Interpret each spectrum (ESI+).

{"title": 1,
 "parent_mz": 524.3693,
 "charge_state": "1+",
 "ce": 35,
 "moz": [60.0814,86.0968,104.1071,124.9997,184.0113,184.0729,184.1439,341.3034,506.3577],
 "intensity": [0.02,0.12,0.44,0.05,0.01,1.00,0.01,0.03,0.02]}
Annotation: Level 3: LPC 18:0 | C26H54NO7P | [M+H]+. Eluted at 1.8 min.
Annotated peaks: 184.0729 = C5H15NO4P+; 124.9997 = C2H6O4P+; 104.1071 = C5H14NO+; 86.0968 = C5H12N+

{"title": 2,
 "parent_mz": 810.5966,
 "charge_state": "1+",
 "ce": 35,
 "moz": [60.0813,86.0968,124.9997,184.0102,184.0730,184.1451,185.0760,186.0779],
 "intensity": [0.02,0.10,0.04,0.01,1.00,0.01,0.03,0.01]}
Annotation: PC 38:4, C46H84NO8P, [M+H]+; phosphatidylcholine by its class-specific fragments. Eluted at 1.8 min.
Annotated peaks: 184.0730 = C5H15NO4P+; 124.9997 = C2H6O4P+; 86.0968 = C5H12N+

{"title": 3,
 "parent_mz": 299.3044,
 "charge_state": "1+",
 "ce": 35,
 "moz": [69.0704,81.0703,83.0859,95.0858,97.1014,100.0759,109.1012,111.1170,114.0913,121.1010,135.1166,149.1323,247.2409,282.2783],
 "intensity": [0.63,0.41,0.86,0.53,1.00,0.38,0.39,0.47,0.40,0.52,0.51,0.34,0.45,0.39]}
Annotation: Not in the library, but it fragments like FA 18:1 amide offset by +17.0265 = +H3N. That gives C18H39N2O+. Suggests ammonia added, most simply the ammonium adduct of the same compound. Eluted at 1.9 min.
Annotated peaks: 282.2783 = C18H36NO+ loss of NH3; 149.1323 = C11H17+; 135.1166 = C10H15+; 121.1010 = C9H13+; 114.0913 = C6H12NO+; 111.1170 = C8H15+; 109.1012 = C8H13+; 100.0759 = C5H10NO+; 97.1014 = C7H13+; 95.0858 = C7H11+; 83.0859 = C6H11+; 81.0703 = C6H9+; 69.0704 = C5H9+

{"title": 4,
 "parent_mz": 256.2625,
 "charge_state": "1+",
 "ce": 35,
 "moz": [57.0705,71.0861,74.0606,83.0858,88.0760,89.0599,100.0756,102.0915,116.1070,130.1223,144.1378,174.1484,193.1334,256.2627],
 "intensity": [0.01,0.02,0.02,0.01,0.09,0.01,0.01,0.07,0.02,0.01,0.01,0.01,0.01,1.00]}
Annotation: Level 2: Palmitamide | C16H33NO | [M+H]+ | CCCCCCCCCCCCCCCC(N)=O Chain isomers are possible. Compound class: Lipids and lipid-like molecules / Fatty Acyls. Eluted at 1.9 min.
Annotated peaks: 256.2627 = C16H34NO+ (precursor); 144.1378 = C8H18NO+; 130.1223 = C7H16NO+; 116.1070 = C6H14NO+; 102.0915 = C5H12NO+; 100.0756 = C5H10NO+; 88.0760 = C4H10NO+; 83.0858 = C6H11+; 74.0606 = C3H8NO+; 71.0861 = C5H11+; 57.0705 = C4H9+

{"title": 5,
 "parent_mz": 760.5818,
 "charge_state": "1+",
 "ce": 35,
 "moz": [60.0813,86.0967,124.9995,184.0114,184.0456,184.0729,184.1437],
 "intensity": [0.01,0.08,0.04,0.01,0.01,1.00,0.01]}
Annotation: PC 34:1, C42H82NO8P, [M+H]+; phosphatidylcholine by its class-specific fragments. Eluted at 1.9 min.
Annotated peaks: 184.0729 = C5H15NO4P+; 124.9995 = C2H6O4P+; 86.0967 = C5H12N+

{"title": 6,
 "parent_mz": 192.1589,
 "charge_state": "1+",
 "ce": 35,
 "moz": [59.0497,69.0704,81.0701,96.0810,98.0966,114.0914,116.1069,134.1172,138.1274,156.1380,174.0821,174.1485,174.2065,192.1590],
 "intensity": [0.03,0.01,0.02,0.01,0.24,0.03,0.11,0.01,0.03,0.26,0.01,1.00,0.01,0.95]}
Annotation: Triisopropanolamine, C9H21NO3, [M+H]+, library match (level 2). SMILES CC(O)CN(CC(C)O)CC(C)O. Eluted at 2.0 min.
Annotated peaks: 192.1590 = C9H22NO3+ (precursor); 174.1485 = C9H20NO2+ loss of H2O; 156.1380 = C9H18NO+ loss of 2 H2O; 138.1274 = C9H16N+ loss of 3 H2O; 116.1069 = C6H14NO+ loss of C3H8O2; 114.0914 = C6H12NO+ loss of C3H10O2; 98.0966 = C6H12N+ loss of C3H10O3; 96.0810 = C6H10N+ loss of C3H12O3; 81.0701 = C6H9+; 59.0497 = C3H7O+

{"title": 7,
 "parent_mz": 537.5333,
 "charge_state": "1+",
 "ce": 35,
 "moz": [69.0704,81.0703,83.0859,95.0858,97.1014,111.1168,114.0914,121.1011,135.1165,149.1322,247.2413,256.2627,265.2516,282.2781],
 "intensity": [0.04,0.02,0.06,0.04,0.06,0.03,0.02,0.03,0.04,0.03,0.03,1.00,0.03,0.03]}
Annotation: Composition C34H69N2O2+; not identified further. Likely class: Fatty Acyls. Estimated probability 0.90. Eluted at 2.0 min.
Annotated peaks: 256.2627 = C16H34NO+; 135.1165 = C10H15+; 97.1014 = C7H13+; 83.0859 = C6H11+

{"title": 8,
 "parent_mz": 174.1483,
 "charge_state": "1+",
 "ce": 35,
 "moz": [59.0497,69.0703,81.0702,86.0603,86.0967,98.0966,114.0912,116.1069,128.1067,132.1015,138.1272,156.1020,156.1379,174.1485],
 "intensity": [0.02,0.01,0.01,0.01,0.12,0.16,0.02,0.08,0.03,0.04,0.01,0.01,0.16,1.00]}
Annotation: Composition C9H20NO2+; not identified further. Estimated probability 1.00. Eluted at 2.0 min.
Annotated peaks: 174.1485 = C9H20NO2+ (precursor); 156.1379 = C9H18NO+ loss of H2O; 138.1272 = C9H16N+ loss of 2 H2O; 132.1015 = C6H14NO2+ loss of C3H6; 128.1067 = C7H14NO+ loss of C2H6O; 116.1069 = C6H14NO+ loss of C3H6O; 114.0912 = C6H12NO+ loss of C3H8O; 98.0966 = C6H12N+ loss of C3H8O2; 86.0967 = C5H12N+ loss of C4H8O2; 86.0603 = C4H8NO+ loss of C5H12O; 81.0702 = C6H9+ loss of C3H11NO2; 69.0703 = C5H9+; 59.0497 = C3H7O+

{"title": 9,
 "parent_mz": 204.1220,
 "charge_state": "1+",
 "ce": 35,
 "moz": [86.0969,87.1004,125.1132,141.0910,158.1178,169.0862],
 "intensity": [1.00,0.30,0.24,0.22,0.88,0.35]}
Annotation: Composition C9H18NO4+; not identified further. Likely class: Carboxylic acids and derivatives. Estimated probability 1.00. Eluted at 2.1 min.
Annotated peaks: 169.0862 = C9H13O3+ loss of H2O + NH3; 158.1178 = C8H16NO2+ loss of CH2O2; 141.0910 = C8H13O2+ loss of CH5NO2; 86.0969 = C5H12N+

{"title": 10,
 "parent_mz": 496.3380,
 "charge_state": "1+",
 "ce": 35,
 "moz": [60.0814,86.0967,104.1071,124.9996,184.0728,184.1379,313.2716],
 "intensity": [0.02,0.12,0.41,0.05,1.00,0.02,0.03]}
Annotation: Level 3: LPC 16:0 | C24H50NO7P | [M+H]+. Eluted at 2.1 min.
Annotated peaks: 184.0728 = C5H15NO4P+; 124.9996 = C2H6O4P+; 104.1071 = C5H14NO+; 86.0967 = C5H12N+

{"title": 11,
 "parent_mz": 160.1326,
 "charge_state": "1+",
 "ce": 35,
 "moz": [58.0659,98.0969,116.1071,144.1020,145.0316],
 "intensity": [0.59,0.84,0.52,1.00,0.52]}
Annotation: Composition C8H18NO2+; not identified further. Estimated probability 0.97. Eluted at 2.2 min.
Annotated peaks: 144.1020 = C7H14NO2+ loss of CH4; 116.1071 = C6H14NO+ loss of C2H4O; 98.0969 = C6H12N+ loss of C2H6O2; 58.0659 = C3H8N+

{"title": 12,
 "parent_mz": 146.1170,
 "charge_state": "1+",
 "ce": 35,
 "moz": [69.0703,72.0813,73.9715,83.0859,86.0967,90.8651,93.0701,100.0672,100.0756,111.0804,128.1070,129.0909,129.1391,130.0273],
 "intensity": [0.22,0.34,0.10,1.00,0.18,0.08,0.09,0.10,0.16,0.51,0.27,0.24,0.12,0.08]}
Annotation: Composition C7H16NO2+; not identified further. Estimated probability 1.00. Eluted at 2.2 min.
Annotated peaks: 129.0909 = C7H13O2+ loss of NH3; 128.1070 = C7H14NO+ loss of H2O; 111.0804 = C7H11O+ loss of H2O + NH3; 100.0756 = C5H10NO+ loss of C2H6O; 93.0701 = C7H9+ loss of 2 H2O + NH3; 86.0967 = C5H12N+ loss of C2H4O2; 83.0859 = C6H11+ loss of CH5NO2; 72.0813 = C4H10N+ loss of C3H6O2; 69.0703 = C5H9+ loss of C2H7NO2

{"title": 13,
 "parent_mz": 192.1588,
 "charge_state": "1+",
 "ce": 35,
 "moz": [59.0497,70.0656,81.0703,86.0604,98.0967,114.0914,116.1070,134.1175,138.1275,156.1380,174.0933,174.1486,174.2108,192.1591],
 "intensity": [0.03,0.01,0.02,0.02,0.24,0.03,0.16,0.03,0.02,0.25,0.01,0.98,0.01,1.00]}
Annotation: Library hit: Triisopropanolamine; C9H21NO3; [M+H]+; CC(O)CN(CC(C)O)CC(C)O. Eluted at 2.3 min.
Annotated peaks: 192.1591 = C9H22NO3+ (precursor); 174.1486 = C9H20NO2+ loss of H2O; 156.1380 = C9H18NO+ loss of 2 H2O; 138.1275 = C9H16N+ loss of 3 H2O; 116.1070 = C6H14NO+ loss of C3H8O2; 114.0914 = C6H12NO+ loss of C3H10O2; 98.0967 = C6H12N+ loss of C3H10O3; 81.0703 = C6H9+; 59.0497 = C3H7O+

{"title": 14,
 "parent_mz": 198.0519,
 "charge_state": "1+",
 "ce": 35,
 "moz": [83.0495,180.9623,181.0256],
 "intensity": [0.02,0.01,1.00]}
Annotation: Composition C5H13NO5P+; not identified further. Likely class: Organic phosphoric acids and derivatives. Estimated probability 0.98. Eluted at 2.3 min.
Structure candidates for C5H9O5P [M+NH4]+, most likely first: O=P12OCC(CO)(CO1)CO2 27%; other 73%
Annotated peaks: 181.0256 = C5H10O5P+ loss of NH3

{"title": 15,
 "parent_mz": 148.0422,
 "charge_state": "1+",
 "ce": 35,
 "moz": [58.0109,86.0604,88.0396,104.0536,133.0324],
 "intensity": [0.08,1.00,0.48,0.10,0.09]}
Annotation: Composition C5H10NO2S+; not identified further. Estimated probability 0.97. Eluted at 2.4 min.
Annotated peaks: 104.0536 = C4H10NS+ loss of CO2; 88.0396 = C3H6NO2+ loss of C2H4S; 86.0604 = C4H8NO+ loss of CH2OS

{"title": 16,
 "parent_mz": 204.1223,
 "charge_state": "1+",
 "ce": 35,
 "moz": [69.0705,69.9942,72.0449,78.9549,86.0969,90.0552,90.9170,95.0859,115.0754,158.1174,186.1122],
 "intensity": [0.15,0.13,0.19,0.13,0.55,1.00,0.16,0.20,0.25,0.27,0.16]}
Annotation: Composition C9H18NO4+; not identified further. Likely class: Carboxylic acids and derivatives. Estimated probability 0.99. Eluted at 2.5 min.
Annotated peaks: 186.1122 = C9H16NO3+ loss of H2O; 158.1174 = C8H16NO2+ loss of CH2O2; 115.0754 = C6H11O2+ loss of C3H7NO2; 95.0859 = C7H11+; 90.0552 = C3H8NO2+; 86.0969 = C5H12N+; 72.0449 = C3H6NO+; 69.0705 = C5H9+

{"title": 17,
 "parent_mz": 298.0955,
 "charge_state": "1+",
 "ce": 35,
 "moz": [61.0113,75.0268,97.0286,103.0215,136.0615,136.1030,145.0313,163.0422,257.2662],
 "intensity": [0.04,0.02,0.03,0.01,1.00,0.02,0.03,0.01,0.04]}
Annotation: C11H15N5O3S, seen as [M+H]+. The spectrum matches 5'-methylthioadenosine, CSCC1OC(n2cnc3c(N)ncnc32)C(O)C1O (MSI level 2). Compound class: 5-deoxyribonucleosides. Eluted at 2.6 min.
Annotated peaks: 163.0422 = C6H11O3S+ (piece *C1OC(CSC)C(O)C1O); 145.0313 = C6H9O2S+; 136.0615 = C5H6N5+ protonated adenine; 103.0215 = C4H7OS+; 97.0286 = C5H5O2+; 75.0268 = C3H7S+; 61.0113 = C2H5S+

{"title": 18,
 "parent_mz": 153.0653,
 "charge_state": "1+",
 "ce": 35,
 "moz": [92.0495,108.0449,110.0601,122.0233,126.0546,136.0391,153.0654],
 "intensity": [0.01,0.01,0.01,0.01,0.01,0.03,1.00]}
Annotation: Best structure, with high confidence: N1-Methyl-2-pyridone-5-carboxamide, Cn1cc(C(N)=O)ccc1=O (C7H8N2O2, [M+H]+). Likely class: Pyridines and derivatives. Estimated probability 0.95. Eluted at 2.6 min.
Structure candidates for C7H8N2O2 [M+H]+, most likely first: N1-Methyl-2-pyridone-5-carboxamide, Cn1cc(C(N)=O)ccc1=O 95%; other 5%
Annotated peaks: 153.0654 = C7H9N2O2+ (precursor); 136.0391 = C7H6NO2+ loss of NH3; 126.0546 = C6H8NO2+ loss of HCN; 122.0233 = C6H4NO2+ loss of CH5N; 110.0601 = C6H8NO+ loss of HNCO; 108.0449 = C6H6NO+ loss of CH3NO; 92.0495 = C6H6N+ loss of CH3NO2

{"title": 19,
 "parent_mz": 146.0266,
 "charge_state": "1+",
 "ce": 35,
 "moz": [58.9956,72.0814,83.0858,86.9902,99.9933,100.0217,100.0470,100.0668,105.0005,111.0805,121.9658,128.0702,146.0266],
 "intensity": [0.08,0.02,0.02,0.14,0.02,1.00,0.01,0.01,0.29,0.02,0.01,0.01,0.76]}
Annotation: Composition C5H8NO2S+; not identified further. Likely class: Carboxylic acids and derivatives. Estimated probability 1.00. Eluted at 2.7 min.
Annotated peaks: 146.0266 = C5H8NO2S+ (precursor); 105.0005 = C3H5O2S+ loss of C2H3N; 100.0217 = C4H6NS+ loss of CH2O2; 86.9902 = C3H3OS+ loss of C2H5NO; 58.9956 = C2H3S+ loss of C3H5NO2

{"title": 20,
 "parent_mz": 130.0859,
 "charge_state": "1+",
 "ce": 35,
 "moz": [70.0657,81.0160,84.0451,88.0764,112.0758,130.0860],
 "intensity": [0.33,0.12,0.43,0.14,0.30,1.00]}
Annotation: Composition C6H12NO2+; not identified further. Estimated probability 1.00. Eluted at 2.7 min.
Annotated peaks: 130.0860 = C6H12NO2+ (precursor); 112.0758 = C6H10NO+ loss of H2O; 88.0764 = C4H10NO+ loss of C2H2O; 84.0451 = C4H6NO+ loss of C2H6O; 70.0657 = C4H8N+ loss of C2H4O2

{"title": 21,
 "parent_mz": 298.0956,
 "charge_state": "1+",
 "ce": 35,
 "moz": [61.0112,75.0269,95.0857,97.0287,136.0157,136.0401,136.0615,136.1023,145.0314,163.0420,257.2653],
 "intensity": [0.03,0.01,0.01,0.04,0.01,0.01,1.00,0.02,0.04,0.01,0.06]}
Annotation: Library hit: 5'-methylthioadenosine; C11H15N5O3S; [M+H]+; c1nc2c(N)ncnc2n1C1OC(CSC)C(O)C1O. Class: Nucleosides, nucleotides, and analogues > 5-deoxyribonucleosides. Eluted at 3.0 min.
Annotated peaks: 163.0420 = C6H11O3S+ (piece *C1OC(CSC)C(O)C1O); 145.0314 = C6H9O2S+; 136.0615 = C5H6N5+ protonated adenine; 97.0287 = C5H5O2+; 75.0269 = C3H7S+; 61.0112 = C2H5S+

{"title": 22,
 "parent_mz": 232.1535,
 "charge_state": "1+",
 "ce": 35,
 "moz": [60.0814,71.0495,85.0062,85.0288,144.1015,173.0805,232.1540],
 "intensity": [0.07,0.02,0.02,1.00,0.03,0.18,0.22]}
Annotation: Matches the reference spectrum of CAR 4:0: C11H22NO4, ion [M]+. Compound class: acylcarnitine. Eluted at 3.0 min.
Annotated peaks: 232.1540 = C11H22NO4+ (precursor); 173.0805 = C8H13O4+ loss of C3H9N; 144.1015 = C7H14NO2+ loss of C4H8O2; 85.0288 = C4H5O2+; 71.0495 = C4H7O+; 60.0814 = C3H10N+

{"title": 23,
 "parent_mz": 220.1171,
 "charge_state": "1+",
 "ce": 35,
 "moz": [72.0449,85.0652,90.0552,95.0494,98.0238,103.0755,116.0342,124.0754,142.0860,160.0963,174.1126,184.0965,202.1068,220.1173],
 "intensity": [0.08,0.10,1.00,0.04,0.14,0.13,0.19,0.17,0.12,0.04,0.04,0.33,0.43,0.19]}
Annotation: pantothenic acid, C9H17NO5, [M+H]+, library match (level 2). SMILES OC(C(=O)NCCC(=O)O)C(C)(C)CO. (Organic oxygen compounds > Organooxygen compounds). Eluted at 3.1 min.
Annotated peaks: 220.1173 = C9H18NO5+ (precursor); 202.1068 = C9H16NO4+ loss of H2O; 184.0965 = C9H14NO3+ loss of 2 H2O; 174.1126 = C8H16NO3+ loss of CH2O2; 160.0963 = C7H14NO3+ (piece *CNC(=O)C(O)C(C)(C)CO); 142.0860 = C7H12NO2+ loss of C2H6O3; 124.0754 = C7H10NO+ loss of C2H8O4; 116.0342 = C4H6NO3+ (piece *C(=O)NCCC(=O)O); 103.0755 = C5H11O2+ (piece *C(O)C(C)(C)CO); 98.0238 = C4H4NO2+; 95.0494 = C6H7O+; 90.0552 = C3H8NO2+; 85.0652 = C5H9O+; 72.0449 = C3H6NO+

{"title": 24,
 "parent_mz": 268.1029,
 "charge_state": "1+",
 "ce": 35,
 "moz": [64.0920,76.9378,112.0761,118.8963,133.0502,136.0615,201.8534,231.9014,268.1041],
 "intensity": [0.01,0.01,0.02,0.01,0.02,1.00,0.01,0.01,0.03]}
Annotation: Composition C10H14N5O4+; not identified further. Estimated probability 0.98. Eluted at 3.1 min.
Structure candidates for C10H13N5O4 [M+H]+, most likely first: Adenosine, Nc1ncnc2c1ncn2C1OC(CO)C(O)C1O 15%; 2-(hydroxymethyl)-5-(2-imino-1H-purin-9-yl)oxolane-3,4-diol, N=c1nc2c(c[nH]1)ncn2C1OC(CO)C(O)C1O 4%; other 81%
Annotated peaks: 268.1041 = C10H14N5O4+ (precursor); 136.0615 = C5H6N5+

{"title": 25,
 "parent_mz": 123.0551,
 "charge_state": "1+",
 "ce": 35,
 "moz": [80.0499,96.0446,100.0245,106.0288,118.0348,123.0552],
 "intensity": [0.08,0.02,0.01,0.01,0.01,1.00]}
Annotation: Best structure, with high confidence: Nicotinamide, NC(=O)c1cccnc1 (C6H6N2O, [M+H]+). Likely class: Pyridines and derivatives. Estimated probability 0.90. Eluted at 3.2 min.
Structure candidates for C6H6N2O [M+H]+, most likely first: Nicotinamide, NC(=O)c1cccnc1 90%; Isonicotinamide, NC(=O)c1ccncc1 4%; other 6%
Annotated peaks: 123.0552 = C6H7N2O+ (precursor); 106.0288 = C6H4NO+ loss of NH3; 96.0446 = C5H6NO+ loss of HCN; 80.0499 = C5H6N+ loss of HNCO

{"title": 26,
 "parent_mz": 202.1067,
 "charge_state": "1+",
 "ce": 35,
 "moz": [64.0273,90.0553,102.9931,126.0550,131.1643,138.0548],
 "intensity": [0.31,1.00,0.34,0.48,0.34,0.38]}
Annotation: Composition C9H16NO4+; not identified further. Likely class: Carboxylic acids and derivatives. Estimated probability 0.90. Eluted at 3.2 min.
Structure candidates for C9H17NO5 [M+H-H2O]+, most likely first: pantothenic acid, CC(C)(CO)C(O)C(=O)NCCC(=O)O 15%; other 85%
Annotated peaks: 138.0548 = C7H8NO2+ loss of C2H8O2; 126.0550 = C6H8NO2+ loss of C3H8O2; 90.0553 = C3H8NO2+

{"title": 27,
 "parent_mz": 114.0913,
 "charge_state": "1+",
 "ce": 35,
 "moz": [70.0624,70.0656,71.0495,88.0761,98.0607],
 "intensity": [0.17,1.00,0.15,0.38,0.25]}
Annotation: Composition C6H12NO+; not identified further. Estimated probability 0.92. Eluted at 3.3 min.
Structure candidates for C6H11NO [M+H]+, most likely first: 2,4,5-trimethyl-2,5-dihydro-1,3-oxazole, CC1=NC(C)OC1C 26%; 2,5-dimethyl-3,6-dihydro-2H-1,3-oxazine, CC1=CNC(C)OC1 4%; other 70%
Annotated peaks: 98.0607 = C5H8NO+ loss of CH4; 88.0761 = C4H10NO+ loss of C2H2; 71.0495 = C4H7O+ loss of C2H5N; 70.0656 = C4H8N+ loss of C2H4O

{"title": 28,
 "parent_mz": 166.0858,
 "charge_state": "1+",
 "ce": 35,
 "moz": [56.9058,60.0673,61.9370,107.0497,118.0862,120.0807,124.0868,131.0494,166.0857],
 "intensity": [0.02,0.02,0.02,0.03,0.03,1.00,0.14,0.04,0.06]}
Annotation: Best structure, with high confidence: Phenylalanine, NC(Cc1ccccc1)C(=O)O (C9H11NO2, [M+H]+). Likely class: Carboxylic acids and derivatives. Estimated probability 0.91. Eluted at 3.4 min.
Structure candidates for C9H11NO2 [M+H]+, most likely first: Phenylalanine, NC(Cc1ccccc1)C(=O)O 91%; other 9%
Annotated peaks: 166.0857 = C9H12NO2+ (precursor); 131.0494 = C9H7O+ loss of H2O + NH3; 120.0807 = C8H10N+ phenylalanine immonium

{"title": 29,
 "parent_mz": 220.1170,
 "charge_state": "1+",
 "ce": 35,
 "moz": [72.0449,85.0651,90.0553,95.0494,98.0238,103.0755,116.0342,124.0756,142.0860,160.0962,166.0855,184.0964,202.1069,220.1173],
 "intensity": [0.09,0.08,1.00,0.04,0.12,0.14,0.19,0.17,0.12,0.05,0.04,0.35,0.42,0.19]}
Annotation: [M+H]+ of pantothenic acid (C9H17NO5); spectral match. N(CCC(=O)O)C(=O)C(O)C(C)(C)CO. Class: Organic oxygen compounds / Organooxygen compounds. Eluted at 3.4 min.
Annotated peaks: 220.1173 = C9H18NO5+ (precursor); 202.1069 = C9H16NO4+ loss of H2O; 184.0964 = C9H14NO3+ loss of 2 H2O; 166.0855 = C9H12NO2+ loss of 3 H2O; 160.0962 = C7H14NO3+ (piece *CNC(=O)C(O)C(C)(C)CO); 142.0860 = C7H12NO2+ loss of C2H6O3; 124.0756 = C7H10NO+ loss of C2H8O4; 116.0342 = C4H6NO3+ (piece *C(=O)NCCC(=O)O); 103.0755 = C5H11O2+ (piece *C(O)C(C)(C)CO); 98.0238 = C4H4NO2+; 95.0494 = C6H7O+; 90.0553 = C3H8NO2+; 85.0651 = C5H9O+; 72.0449 = C3H6NO+

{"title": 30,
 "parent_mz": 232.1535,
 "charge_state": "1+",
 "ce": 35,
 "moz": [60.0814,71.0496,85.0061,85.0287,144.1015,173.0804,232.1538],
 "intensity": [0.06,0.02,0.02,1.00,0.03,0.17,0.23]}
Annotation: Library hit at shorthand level: CAR 4:0 | C11H22NO4 | [M]+. Belongs to acylcarnitine. Eluted at 3.4 min.
Annotated peaks: 232.1538 = C11H22NO4+ (precursor); 173.0804 = C8H13O4+ loss of C3H9N; 144.1015 = C7H14NO2+ loss of C4H8O2; 85.0287 = C4H5O2+; 71.0496 = C4H7O+; 60.0814 = C3H10N+

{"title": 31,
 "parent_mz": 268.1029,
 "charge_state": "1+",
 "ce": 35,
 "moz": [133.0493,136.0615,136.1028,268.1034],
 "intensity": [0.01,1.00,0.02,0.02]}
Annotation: Composition C10H14N5O4+; not identified further. Estimated probability 1.00. Eluted at 3.5 min.
Structure candidates for C10H13N5O4 [M+H]+, most likely first: Adenosine, Nc1ncnc2c1ncn2C1OC(CO)C(O)C1O 27%; 2-(hydroxymethyl)-5-(2-imino-1H-purin-9-yl)oxolane-3,4-diol, N=c1nc2c(c[nH]1)ncn2C1OC(CO)C(O)C1O 4%; other 69%
Annotated peaks: 268.1034 = C10H14N5O4+ (precursor); 136.0615 = C5H6N5+

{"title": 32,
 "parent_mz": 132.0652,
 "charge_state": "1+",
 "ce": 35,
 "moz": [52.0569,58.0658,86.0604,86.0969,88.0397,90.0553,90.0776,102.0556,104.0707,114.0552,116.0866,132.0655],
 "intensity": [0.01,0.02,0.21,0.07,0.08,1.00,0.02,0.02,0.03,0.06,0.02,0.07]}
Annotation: Ion C5H10NO3+, likely [M+H]+ of C5H9NO3; structure open. Likely class: Carboxylic acids and derivatives. Estimated probability 0.99. Eluted at 3.5 min.
Structure candidates for C5H9NO3 [M+H]+, most likely first: N-acetylalanine, CC(=O)NC(C)C(=O)O 37%; other 63%
Annotated peaks: 132.0655 = C5H10NO3+ (precursor); 114.0552 = C5H8NO2+ loss of H2O; 90.0553 = C3H8NO2+ loss of C2H2O; 88.0397 = C3H6NO2+ loss of C2H4O; 86.0604 = C4H8NO+ loss of CH2O2

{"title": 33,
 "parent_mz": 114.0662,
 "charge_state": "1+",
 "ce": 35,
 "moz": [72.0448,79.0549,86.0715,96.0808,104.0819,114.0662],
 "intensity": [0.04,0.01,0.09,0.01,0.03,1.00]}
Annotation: Composition C4H8N3O+; not identified further. Estimated probability 1.00. Eluted at 3.7 min.
Structure candidates, most likely first: Creatinine, Cn1cc(O)nc1N as [M+H]+ 14%; Creatine, CN(CC(=O)O)C(=N)N as [M+H-H2O]+ 12%; other 74%
Annotated peaks: 114.0662 = C4H8N3O+ (precursor); 86.0715 = C3H8N3+ loss of CO; 72.0448 = C3H6NO+ loss of CH2N2

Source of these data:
Source: Mus musculus
Instrument: Thermo Q Exactive Orbitrap
Study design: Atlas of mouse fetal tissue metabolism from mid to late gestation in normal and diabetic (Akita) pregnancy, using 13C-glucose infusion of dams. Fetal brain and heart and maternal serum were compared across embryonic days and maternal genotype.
Sample metadata: genotype: wild type dam; time: embryonic day 18; material: fetal brain; health: normal pregnancy (euglycemic); treatment: 13C-glucose infusion of dam for 3 hours
Dataset: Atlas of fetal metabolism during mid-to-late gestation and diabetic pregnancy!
